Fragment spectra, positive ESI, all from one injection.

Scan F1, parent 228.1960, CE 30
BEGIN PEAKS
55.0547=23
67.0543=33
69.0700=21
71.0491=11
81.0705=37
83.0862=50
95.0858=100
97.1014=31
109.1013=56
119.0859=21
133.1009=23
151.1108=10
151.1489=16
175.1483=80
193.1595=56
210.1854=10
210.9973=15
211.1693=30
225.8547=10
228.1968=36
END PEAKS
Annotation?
Ion formula C13H26NO2+; adduct and structure open. Class: Fatty Acyls. Elutes at 1025 s.
Peak formulas, by exact mass: 55.0547: C4H7+ | 67.0543: C5H7+ | 69.0700: C5H9+ | 71.0491: C4H7O+ | 81.0705: C6H9+ | 83.0862: C6H11+ | 95.0858: C7H11+ | 97.1014: C7H13+ | 109.1013: C8H13+ | 119.0859: C9H11+ | 133.1009: C10H13+ (C3H13NO2 lost) | 151.1489: C11H19+ (C2H7NO2 lost) | 175.1483: C13H19+ (2 H2O + NH3 lost) | 193.1595: C13H21O+ (H2O + NH3 lost) | 210.1854: C13H24NO+ (H2O lost) | 211.1693: C13H23O2+ (NH3 lost) | 228.1968: precursor

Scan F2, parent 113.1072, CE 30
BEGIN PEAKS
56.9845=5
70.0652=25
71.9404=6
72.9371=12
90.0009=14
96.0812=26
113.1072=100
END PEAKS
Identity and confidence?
Ion formula C6H13N2+; adduct and structure open. Elutes at 1026 s.
Peak formulas, by exact mass: 70.0652: C4H8N+ (C2H5N lost) | 96.0812: C6H10N+ (NH3 lost) | 113.1072: precursor

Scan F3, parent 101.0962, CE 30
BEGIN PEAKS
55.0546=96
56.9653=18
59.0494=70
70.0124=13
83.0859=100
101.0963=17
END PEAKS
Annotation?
Likely formula C6H12O ([M+H]+, ion C6H13O+). Elutes at 1026 s.
Peak formulas, by exact mass: 55.0546: C4H7+ (C2H6O lost) | 59.0494: C3H7O+ (C3H6 lost) | 83.0859: C6H11+ (H2O lost) | 101.0963: precursor

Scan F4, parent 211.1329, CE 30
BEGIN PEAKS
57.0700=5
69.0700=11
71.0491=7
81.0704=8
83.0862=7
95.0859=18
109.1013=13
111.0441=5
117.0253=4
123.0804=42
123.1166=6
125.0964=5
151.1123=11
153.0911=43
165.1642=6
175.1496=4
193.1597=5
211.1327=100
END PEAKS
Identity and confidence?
Ion formula C12H19O3+; adduct and structure open. Elutes at 1028 s.
Peak formulas, by exact mass: 57.0700: C4H9+ | 69.0700: C5H9+ | 71.0491: C4H7O+ | 81.0704: C6H9+ | 83.0862: C6H11+ | 95.0859: C7H11+ | 109.1013: C8H13+ | 111.0441: C6H7O2+ | 123.0804: C8H11O+ (C4H8O2 lost) | 123.1166: C9H15+ (C3H4O3 lost) | 125.0964: C8H13O+ (C4H6O2 lost) | 151.1123: C10H15O+ (C2H4O2 lost) | 153.0911: C9H13O2+ (C3H6O lost) | 211.1327: precursor

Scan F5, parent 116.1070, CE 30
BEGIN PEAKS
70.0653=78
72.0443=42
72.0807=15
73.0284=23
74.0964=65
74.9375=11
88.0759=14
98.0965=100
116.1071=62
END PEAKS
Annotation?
Ion formula C6H14NO+; adduct and structure open. Elutes at 1029 s.
Peak formulas, by exact mass: 70.0653: C4H8N+ (C2H6O lost) | 72.0443: C3H6NO+ (C3H8 lost) | 72.0807: C4H10N+ (C2H4O lost) | 74.0964: C4H12N+ (C2H2O lost) | 88.0759: C4H10NO+ (C2H4 lost) | 98.0965: C6H12N+ (H2O lost) | 116.1071: precursor

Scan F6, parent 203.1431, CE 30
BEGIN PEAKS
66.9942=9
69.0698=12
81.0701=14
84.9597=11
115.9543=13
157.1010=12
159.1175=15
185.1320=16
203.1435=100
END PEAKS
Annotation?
Ion formula C14H19O+; adduct and structure open. Elutes at 1029 s.
Ranked candidates for C14H18O [M+H]+: C=C1C(O)C23CC=CC2CC1(C)C=C3C: 25% | CC1(C)C2C=CC3C24CCC2OCC1C234: 8% | something else: 67%
Peak formulas, by exact mass: 69.0698: C5H9+ | 81.0701: C6H9+ | 157.1010: C12H13+ (C2H6O lost) | 159.1175: C12H15+ (C2H4O lost) | 185.1320: C14H17+ (H2O lost) | 203.1435: precursor

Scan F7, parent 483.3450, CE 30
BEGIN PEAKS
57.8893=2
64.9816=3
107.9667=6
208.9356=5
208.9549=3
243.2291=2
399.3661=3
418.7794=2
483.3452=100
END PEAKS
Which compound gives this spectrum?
Unknown. Elutes at 1030 s.

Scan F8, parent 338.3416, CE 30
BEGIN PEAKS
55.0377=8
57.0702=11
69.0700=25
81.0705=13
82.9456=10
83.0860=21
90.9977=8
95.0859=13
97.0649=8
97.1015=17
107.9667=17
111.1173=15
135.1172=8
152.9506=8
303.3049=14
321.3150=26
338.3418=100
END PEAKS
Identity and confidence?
Ion formula C22H44NO+; adduct and structure open. Class: Fatty Acyls. Elutes at 1030 s.
Peak formulas, by exact mass: 57.0702: C4H9+ | 69.0700: C5H9+ | 81.0705: C6H9+ | 83.0860: C6H11+ | 95.0859: C7H11+ | 97.0649: C6H9O+ | 97.1015: C7H13+ | 111.1173: C8H15+ | 135.1172: C10H15+ | 303.3049: C22H39+ (H2O + NH3 lost) | 321.3150: C22H41O+ (NH3 lost) | 338.3418: precursor

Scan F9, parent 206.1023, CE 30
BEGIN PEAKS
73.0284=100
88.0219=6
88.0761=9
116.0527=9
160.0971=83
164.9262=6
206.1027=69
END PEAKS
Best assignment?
Likely formula C8H15NO5 ([M+H]+, ion C8H16NO5+). Class: Carboxylic acids and derivatives. Elutes at 1031 s.
Ranked candidates for C8H15NO5 [M+H]+: O=COCCN(CCO)CCOC=O (in silico): 12% | something else: 88%
Peak formulas, by exact mass: 73.0284: C3H5O2+ | 88.0761: C4H10NO+ | 160.0971: C7H14NO3+ (CH2O2 lost) | 206.1027: precursor

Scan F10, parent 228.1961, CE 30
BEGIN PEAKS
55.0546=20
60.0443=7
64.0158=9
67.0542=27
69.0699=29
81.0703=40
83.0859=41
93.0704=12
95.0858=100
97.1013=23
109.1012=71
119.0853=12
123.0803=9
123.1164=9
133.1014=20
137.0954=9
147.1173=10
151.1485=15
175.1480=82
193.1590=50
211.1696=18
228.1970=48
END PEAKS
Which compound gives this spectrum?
Ion formula C13H26NO2+; adduct and structure open. Class: Fatty Acyls. Elutes at 1031 s.
Peak formulas, by exact mass: 55.0546: C4H7+ | 60.0443: C2H6NO+ | 67.0542: C5H7+ | 69.0699: C5H9+ | 81.0703: C6H9+ | 83.0859: C6H11+ | 93.0704: C7H9+ | 95.0858: C7H11+ | 97.1013: C7H13+ | 109.1012: C8H13+ | 119.0853: C9H11+ | 123.0803: C8H11O+ | 123.1164: C9H15+ | 133.1014: C10H13+ (C3H13NO2 lost) | 147.1173: C11H15+ (C2H11NO2 lost) | 151.1485: C11H19+ (C2H7NO2 lost) | 175.1480: C13H19+ (2 H2O + NH3 lost) | 193.1590: C13H21O+ (H2O + NH3 lost) | 211.1696: C13H23O2+ (NH3 lost) | 228.1970: precursor

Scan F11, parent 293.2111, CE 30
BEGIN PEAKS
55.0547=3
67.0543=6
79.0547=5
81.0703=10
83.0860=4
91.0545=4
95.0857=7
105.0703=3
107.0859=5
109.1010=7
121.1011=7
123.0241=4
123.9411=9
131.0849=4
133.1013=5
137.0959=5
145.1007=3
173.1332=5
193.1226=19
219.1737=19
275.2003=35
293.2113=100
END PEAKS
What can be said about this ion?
Ion formula C18H29O3+; adduct and structure open. Elutes at 1032 s.
Peak formulas, by exact mass: 55.0547: C4H7+ | 67.0543: C5H7+ | 79.0547: C6H7+ | 81.0703: C6H9+ | 83.0860: C6H11+ | 91.0545: C7H7+ | 95.0857: C7H11+ | 105.0703: C8H9+ | 107.0859: C8H11+ | 109.1010: C8H13+ | 121.1011: C9H13+ | 131.0849: C10H11+ | 133.1013: C10H13+ | 137.0959: C9H13O+ | 145.1007: C11H13+ | 173.1332: C13H17+ | 193.1226: C12H17O2+ | 219.1737: C15H23O+ (C3H6O2 lost) | 275.2003: C18H27O2+ (H2O lost) | 293.2113: precursor

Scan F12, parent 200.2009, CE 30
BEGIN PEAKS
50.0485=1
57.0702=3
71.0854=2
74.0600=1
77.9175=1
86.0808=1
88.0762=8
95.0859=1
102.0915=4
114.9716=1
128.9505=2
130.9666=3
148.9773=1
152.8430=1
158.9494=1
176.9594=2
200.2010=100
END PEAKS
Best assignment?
Ion formula C12H26NO+; adduct and structure open. Elutes at 1034 s.
Ranked candidates for C12H25NO [M+H]+: Dodecanamide, CCCCCCCCCCCC(N)=O: 37% | 4-octylmorpholine, CCCCCCCCN1CCOCC1: 3% | something else: 60%
Peak formulas, by exact mass: 57.0702: C4H9+ | 71.0854: C5H11+ | 74.0600: C3H8NO+ | 88.0762: C4H10NO+ | 95.0859: C7H11+ | 102.0915: C5H12NO+ (C7H14 lost) | 200.2010: precursor

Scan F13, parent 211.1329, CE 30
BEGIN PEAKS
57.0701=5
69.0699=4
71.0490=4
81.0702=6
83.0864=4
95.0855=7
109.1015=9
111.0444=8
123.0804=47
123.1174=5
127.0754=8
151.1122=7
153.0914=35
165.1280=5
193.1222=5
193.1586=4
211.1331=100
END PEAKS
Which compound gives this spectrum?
Ion formula C12H19O3+; adduct and structure open. Elutes at 1034 s.
Peak formulas, by exact mass: 57.0701: C4H9+ | 69.0699: C5H9+ | 71.0490: C4H7O+ | 81.0702: C6H9+ | 83.0864: C6H11+ | 95.0855: C7H11+ | 109.1015: C8H13+ | 111.0444: C6H7O2+ | 123.0804: C8H11O+ (C4H8O2 lost) | 123.1174: C9H15+ (C3H4O3 lost) | 127.0754: C7H11O2+ (C5H8O lost) | 151.1122: C10H15O+ (C2H4O2 lost) | 153.0914: C9H13O2+ (C3H6O lost) | 165.1280: C11H17O+ (CH2O2 lost) | 193.1222: C12H17O2+ (H2O lost) | 211.1331: precursor

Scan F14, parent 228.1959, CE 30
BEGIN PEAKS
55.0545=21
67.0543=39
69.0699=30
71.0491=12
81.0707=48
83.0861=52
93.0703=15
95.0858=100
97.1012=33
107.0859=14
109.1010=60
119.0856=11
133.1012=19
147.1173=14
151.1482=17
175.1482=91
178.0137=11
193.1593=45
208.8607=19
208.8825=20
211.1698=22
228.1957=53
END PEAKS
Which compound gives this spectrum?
Ion formula C13H26NO2+; adduct and structure open. Elutes at 1036 s.
Peak formulas, by exact mass: 55.0545: C4H7+ | 67.0543: C5H7+ | 69.0699: C5H9+ | 71.0491: C4H7O+ | 81.0707: C6H9+ | 83.0861: C6H11+ | 93.0703: C7H9+ | 95.0858: C7H11+ | 97.1012: C7H13+ | 107.0859: C8H11+ | 109.1010: C8H13+ | 119.0856: C9H11+ | 133.1012: C10H13+ (C3H13NO2 lost) | 147.1173: C11H15+ (C2H11NO2 lost) | 151.1482: C11H19+ (C2H7NO2 lost) | 175.1482: C13H19+ (2 H2O + NH3 lost) | 193.1593: C13H21O+ (H2O + NH3 lost) | 211.1698: C13H23O2+ (NH3 lost) | 228.1957: precursor

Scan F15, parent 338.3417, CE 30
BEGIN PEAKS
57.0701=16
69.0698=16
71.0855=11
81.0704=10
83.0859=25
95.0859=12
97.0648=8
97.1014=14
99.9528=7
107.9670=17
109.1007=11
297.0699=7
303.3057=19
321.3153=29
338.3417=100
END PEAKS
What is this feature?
Ion formula C22H44NO+; adduct and structure open. Class: Fatty Acyls. Elutes at 1036 s.
Peak formulas, by exact mass: 57.0701: C4H9+ | 69.0698: C5H9+ | 71.0855: C5H11+ | 81.0704: C6H9+ | 83.0859: C6H11+ | 95.0859: C7H11+ | 97.0648: C6H9O+ | 97.1014: C7H13+ | 109.1007: C8H13+ | 303.3057: C22H39+ (H2O + NH3 lost) | 321.3153: C22H41O+ (NH3 lost) | 338.3417: precursor

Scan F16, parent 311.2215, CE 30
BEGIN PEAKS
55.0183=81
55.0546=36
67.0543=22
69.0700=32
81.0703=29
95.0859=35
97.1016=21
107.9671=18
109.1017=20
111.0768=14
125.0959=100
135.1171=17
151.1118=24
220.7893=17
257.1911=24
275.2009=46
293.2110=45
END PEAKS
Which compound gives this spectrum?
Ion formula C18H31O4+; adduct and structure open. Elutes at 1037 s.
Peak formulas, by exact mass: 55.0183: C3H3O+ | 55.0546: C4H7+ | 67.0543: C5H7+ | 69.0700: C5H9+ | 81.0703: C6H9+ | 95.0859: C7H11+ | 97.1016: C7H13+ | 109.1017: C8H13+ | 125.0959: C8H13O+ | 135.1171: C10H15+ | 151.1118: C10H15O+ | 257.1911: C18H25O+ (3 H2O lost) | 275.2009: C18H27O2+ (2 H2O lost) | 293.2110: C18H29O3+ (H2O lost)

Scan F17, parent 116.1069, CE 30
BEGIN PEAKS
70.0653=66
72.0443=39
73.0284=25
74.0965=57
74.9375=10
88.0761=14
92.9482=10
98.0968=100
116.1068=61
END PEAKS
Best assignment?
Ion formula C6H14NO+; adduct and structure open. Elutes at 1037 s.
Peak formulas, by exact mass: 70.0653: C4H8N+ (C2H6O lost) | 72.0443: C3H6NO+ (C3H8 lost) | 74.0965: C4H12N+ (C2H2O lost) | 88.0761: C4H10NO+ (C2H4 lost) | 98.0968: C6H12N+ (H2O lost) | 116.1068: precursor

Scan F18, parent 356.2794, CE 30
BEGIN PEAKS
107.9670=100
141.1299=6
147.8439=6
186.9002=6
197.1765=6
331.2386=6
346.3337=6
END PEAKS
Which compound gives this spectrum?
Unassigned. Elutes at 1037 s.

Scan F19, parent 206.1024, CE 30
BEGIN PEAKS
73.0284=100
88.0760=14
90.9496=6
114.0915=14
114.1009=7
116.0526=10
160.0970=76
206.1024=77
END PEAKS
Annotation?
Likely formula C8H15NO5 ([M+H]+, ion C8H16NO5+). Class: Carboxylic acids and derivatives. Elutes at 1040 s.
Ranked candidates for C8H15NO5 [M+H]+: O=COCCN(CCO)CCOC=O (in silico): 12% | something else: 88%
Peak formulas, by exact mass: 73.0284: C3H5O2+ | 88.0760: C4H10NO+ | 114.0915: C6H12NO+ (C2H4O4 lost) | 160.0970: C7H14NO3+ (CH2O2 lost) | 206.1024: precursor

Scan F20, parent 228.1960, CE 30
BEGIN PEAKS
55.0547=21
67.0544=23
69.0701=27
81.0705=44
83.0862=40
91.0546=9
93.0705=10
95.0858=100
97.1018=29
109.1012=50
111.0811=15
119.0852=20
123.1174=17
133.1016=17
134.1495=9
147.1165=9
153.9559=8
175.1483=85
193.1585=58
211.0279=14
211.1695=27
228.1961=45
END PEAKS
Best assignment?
Ion formula C13H26NO2+; adduct and structure open. Class: Fatty Acyls. Elutes at 1040 s.
Peak formulas, by exact mass: 55.0547: C4H7+ | 67.0544: C5H7+ | 69.0701: C5H9+ | 81.0705: C6H9+ | 83.0862: C6H11+ | 91.0546: C7H7+ | 93.0705: C7H9+ | 95.0858: C7H11+ | 97.1018: C7H13+ | 109.1012: C8H13+ | 111.0811: C7H11O+ | 119.0852: C9H11+ | 123.1174: C9H15+ | 133.1016: C10H13+ (C3H13NO2 lost) | 147.1165: C11H15+ (C2H11NO2 lost) | 175.1483: C13H19+ (2 H2O + NH3 lost) | 193.1585: C13H21O+ (H2O + NH3 lost) | 211.1695: C13H23O2+ (NH3 lost) | 228.1961: precursor

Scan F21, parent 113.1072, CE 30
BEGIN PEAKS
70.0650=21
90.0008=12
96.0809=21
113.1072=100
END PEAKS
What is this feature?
Ion formula C6H13N2+; adduct and structure open. Elutes at 1041 s.
Peak formulas, by exact mass: 70.0650: C4H8N+ (C2H5N lost) | 96.0809: C6H10N+ (NH3 lost) | 113.1072: precursor

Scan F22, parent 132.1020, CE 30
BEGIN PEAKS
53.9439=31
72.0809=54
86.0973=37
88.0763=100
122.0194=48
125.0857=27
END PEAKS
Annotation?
Ion formula C6H14NO2+; adduct and structure open. Elutes at 1041 s.
Peak formulas, by exact mass: 72.0809: C4H10N+ (C2H4O2 lost) | 86.0973: C5H12N+ (CH2O2 lost) | 88.0763: C4H10NO+ (C2H4O lost)

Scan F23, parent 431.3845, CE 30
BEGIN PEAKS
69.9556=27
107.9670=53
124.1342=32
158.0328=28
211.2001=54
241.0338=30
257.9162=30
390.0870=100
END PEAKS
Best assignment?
Not annotated. Elutes at 1042 s.

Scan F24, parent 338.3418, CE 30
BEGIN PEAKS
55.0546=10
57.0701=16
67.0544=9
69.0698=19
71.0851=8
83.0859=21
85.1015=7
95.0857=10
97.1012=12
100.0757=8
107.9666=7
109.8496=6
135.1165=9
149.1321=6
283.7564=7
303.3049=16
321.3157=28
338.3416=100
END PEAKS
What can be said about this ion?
[M+H]+ of FA 22:1 amide, C22H43NO. Elutes at 1042 s.
Peak formulas, by exact mass: 55.0546: C4H7+ | 57.0701: C4H9+ | 67.0544: C5H7+ | 69.0698: C5H9+ | 71.0851: C5H11+ | 83.0859: C6H11+ | 85.1015: C6H13+ | 95.0857: C7H11+ | 97.1012: C7H13+ | 100.0757: C5H10NO+ | 135.1165: C10H15+ | 149.1321: C11H17+ | 303.3049: C22H39+ (H2O + NH3 lost) | 321.3157: C22H41O+ (NH3 lost) | 338.3416: precursor

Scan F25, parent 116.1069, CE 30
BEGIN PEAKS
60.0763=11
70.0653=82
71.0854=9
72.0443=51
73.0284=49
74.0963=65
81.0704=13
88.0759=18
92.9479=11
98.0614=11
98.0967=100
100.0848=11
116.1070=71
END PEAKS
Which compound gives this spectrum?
Ion formula C6H14NO+; adduct and structure open. Elutes at 1042 s.
Peak formulas, by exact mass: 70.0653: C4H8N+ (C2H6O lost) | 71.0854: C5H11+ (CH3NO lost) | 72.0443: C3H6NO+ (C3H8 lost) | 74.0963: C4H12N+ (C2H2O lost) | 81.0704: C6H9+ (H2O + NH3 lost) | 88.0759: C4H10NO+ (C2H4 lost) | 98.0967: C6H12N+ (H2O lost) | 116.1070: precursor

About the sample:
Acquired on: Thermo Q Exactive Orbitrap
Run type: pooled QC
Run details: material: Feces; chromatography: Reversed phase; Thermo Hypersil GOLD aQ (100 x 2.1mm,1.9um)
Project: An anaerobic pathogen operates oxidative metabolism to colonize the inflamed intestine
